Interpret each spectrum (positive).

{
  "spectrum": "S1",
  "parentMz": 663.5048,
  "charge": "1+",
  "msms": [[256.234,19],[255.231,100,"C16H31O2+"],[228.202,4],[227.199,38,"C14H27O2+"],[200.171,4],[199.169,34,"C12H23O2+"],[172.141,7],[171.137,96,"C10H19O2+"]]
}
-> Ion formula C36H71O10+; adduct and structure open. This ion alone may not settle the call. (p = 0.94). Observed at 422 s.

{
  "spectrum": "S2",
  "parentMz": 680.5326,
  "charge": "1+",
  "msms": [[680.528,35,"C36H74NO10+ precursor"],[677.408,6],[541.370,4],[538.518,5,"C34H68NO3+"],[339.322,3],[256.234,22],[255.231,100,"C16H31O2+"],[199.169,5,"C12H23O2+"],[172.142,9],[171.137,79,"C10H19O2+"]]
}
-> Ion C36H74NO10+, likely [M+NH4]+ of C36H70O10; structure open. (p = 0.94). Observed at 424 s.
Ranked candidates for C36H70O10 [M+NH4]+: CCCCCCCCCCCCCC(=O)OCCOCCOCCOCCOCCOCCOCCOC(=O)CCCCCCC (in silico) (0.20); none of these (0.80)

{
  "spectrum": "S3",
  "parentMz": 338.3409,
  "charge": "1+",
  "msms": [[338.340,100,"C22H44NO+ precursor"],[321.313,30,"C22H41O+ loss of NH3"],[303.302,12,"C22H39+ loss of H2O + NH3"],[135.117,8,"C10H15+"],[121.101,7,"C9H13+"],[111.080,6,"C7H11O+"],[100.075,8,"C5H10NO+"],[97.102,9,"C7H13+"],[83.086,17,"C6H11+"],[81.070,7,"C6H9+"]]
}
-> Ion C22H44NO+, likely [M+H]+ of C22H43NO; structure open. Class: Fatty Acyls. (p = 0.97). Observed at 441 s.

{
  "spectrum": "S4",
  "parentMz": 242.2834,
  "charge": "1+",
  "msms": [[242.283,100,"C16H36N+ precursor"],[125.127,1],[99.114,3],[85.100,10,"C6H13+"],[83.083,2]]
}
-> Ion formula C16H36N+; adduct and structure open. Class: Organonitrogen compounds. (p = 1.00). Observed at 332 s.

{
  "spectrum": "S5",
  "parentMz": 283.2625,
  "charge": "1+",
  "msms": [[283.263,60,"C18H35O2+ precursor"],[265.253,100,"C18H33O+ loss of H2O"],[248.246,41],[247.242,78,"C18H31+ loss of 2 H2O"],[153.125,46],[149.133,46,"C11H17+"],[111.116,41,"C8H15+"],[97.101,79,"C7H13+"],[83.086,67,"C6H11+"],[81.070,57,"C6H9+"]]
}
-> Ion formula C18H35O2+; adduct and structure open. (p = 1.00). Observed at 404 s.

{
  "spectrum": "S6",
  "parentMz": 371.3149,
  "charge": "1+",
  "msms": [[241.178,4],[148.066,3],[147.064,65,"C6H11O4+"],[130.058,4],[129.054,100,"C6H9O3+"],[113.132,3],[111.044,25,"C6H7O2+"],[101.059,33,"C5H9O2+"],[83.049,11]]
}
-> Neutral formula C22H42O4 ([M+H]+); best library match Di(2-ethylhexyl) adipate, SMILES CCCCC(CC)COC(=O)CCCCC(=O)OCC(CC)CCCC. Stereochemistry is not determined. (Lipids and lipid-like molecules / Fatty Acyls). Observed at 434 s.

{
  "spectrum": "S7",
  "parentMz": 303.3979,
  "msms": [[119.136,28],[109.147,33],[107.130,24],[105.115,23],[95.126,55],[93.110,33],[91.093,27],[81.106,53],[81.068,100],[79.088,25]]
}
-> No confident match or formula. Observed at 349 s.

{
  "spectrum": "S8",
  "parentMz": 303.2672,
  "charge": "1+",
  "msms": [[303.268,62,"C21H35O+ precursor"],[131.085,24,"C10H11+"],[123.080,23,"C8H11O+"],[121.101,27,"C9H13+"],[119.085,25,"C9H11+"],[107.085,24,"C8H11+"],[95.085,31,"C7H11+"],[83.085,34,"C6H11+"],[81.070,32,"C6H9+"],[81.033,100,"C5H5O+"]]
}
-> Ion formula C21H35O+; adduct and structure open. (p = 1.00). Observed at 351 s.
Ranked candidates for C21H34O [M+H]+: 2-[(8Z,11Z)-heptadeca-8,11-dienyl]furan, CCCCCC=CCC=CCCCCCCCc1ccco1 (0.11); none of these (0.89)

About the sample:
Sample origin: Homo sapiens
Acquired on: maXis
Preparation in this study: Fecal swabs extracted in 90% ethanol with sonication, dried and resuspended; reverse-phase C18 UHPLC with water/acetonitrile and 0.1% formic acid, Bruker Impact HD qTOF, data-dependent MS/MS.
Material: feces (swab extract)
Extract: 90% ethanol
Title: AMG 500 09202016
MassIVE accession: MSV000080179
